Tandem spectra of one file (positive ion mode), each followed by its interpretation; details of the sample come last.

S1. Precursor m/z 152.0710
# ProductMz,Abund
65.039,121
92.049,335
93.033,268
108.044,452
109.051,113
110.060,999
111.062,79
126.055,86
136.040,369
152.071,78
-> Ion formula C8H10NO2+; adduct and structure open. Retention time: 0.4 min.
Peak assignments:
65.039: C5H5+ (loss of C3H5NO2)
92.049: C6H6N+ (loss of C2H4O2)
93.033: C6H5O+ (loss of C2H5NO)
108.044: C6H6NO+ (loss of C2H4O)
110.060: C6H8NO+ (loss of C2H2O)
126.055: C6H8NO2+ (loss of C2H2)
136.040: C7H6NO2+ (loss of CH4)
152.071: precursor

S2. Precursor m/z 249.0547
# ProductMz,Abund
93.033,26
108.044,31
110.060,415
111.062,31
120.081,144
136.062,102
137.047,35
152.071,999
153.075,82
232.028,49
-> [M+NH4]+ of C8H9NO5S: Paracetamol sulfate, CC(=O)Nc1ccc(OS(=O)(=O)O)cc1. Retention time: 0.5 min.
Possible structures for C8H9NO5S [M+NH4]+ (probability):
Paracetamol sulfate, CC(=O)Nc1ccc(OS(=O)(=O)O)cc1 0.97
other 0.03
Peak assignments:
110.060: C6H8NO+
120.081: C8H10N+
152.071: C8H10NO2+ (*Oc1ccc(NC(C)=O)cc1)
232.028: C8H10NO5S+ (loss of NH3)

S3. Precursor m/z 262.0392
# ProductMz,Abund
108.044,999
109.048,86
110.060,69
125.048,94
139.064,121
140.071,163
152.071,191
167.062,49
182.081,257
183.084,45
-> Likely formula C9H11NO6S ([M+H]+, ion C9H12NO6S+). Class: Organic sulfuric acids and derivatives. Retention time: 0.6 min.
Possible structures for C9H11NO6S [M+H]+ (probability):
(4-acetamido-2-methoxyphenyl) hydrogen sulfate, COc1cc(NC(C)=O)ccc1OS(=O)(=O)O 0.30
COc1ccc(NC(C)=O)cc1OS(=O)(=O)O (in silico) 0.08
other 0.62
Peak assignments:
108.044: C6H6NO+
110.060: C6H8NO+
139.064: C7H9NO2+•
140.071: C7H10NO2+
152.071: C8H10NO2+
182.081: C9H12NO3+ (loss of SO3)

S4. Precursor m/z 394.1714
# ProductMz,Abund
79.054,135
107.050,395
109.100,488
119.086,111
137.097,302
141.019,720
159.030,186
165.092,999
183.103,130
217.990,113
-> Likely formula C16H24O10 ([M+NH4]+, ion C16H28NO10+). Retention time: 2.2 min.
Peak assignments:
79.054: C6H7+
107.050: C7H7O+
109.100: C8H13+
119.086: C9H11+
137.097: C9H13O+
141.019: C6H5O4+
159.030: C6H7O5+
165.092: C10H13O2+

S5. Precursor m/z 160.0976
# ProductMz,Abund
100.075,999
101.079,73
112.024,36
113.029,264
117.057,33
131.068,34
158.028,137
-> Likely formula C7H13NO3 ([M+H]+, ion C7H14NO3+). Retention time: 0.6 min.
Possible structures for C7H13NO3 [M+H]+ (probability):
C2:0 N-Acyl 5-aminovaleric acid, CC(=O)NCCCCC(=O)O 0.38
3-morpholin-4-ylpropanoic acid, O=C(O)CCN1CCOCC1 0.04
other 0.58
Peak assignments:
100.075: C5H10NO+ (loss of C2H4O2)

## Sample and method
Sample origin: Homo sapiens
Acquired on: maXis
Treatment: before probiotic supplement
Material: urine
Clinical group: pregnant
Method: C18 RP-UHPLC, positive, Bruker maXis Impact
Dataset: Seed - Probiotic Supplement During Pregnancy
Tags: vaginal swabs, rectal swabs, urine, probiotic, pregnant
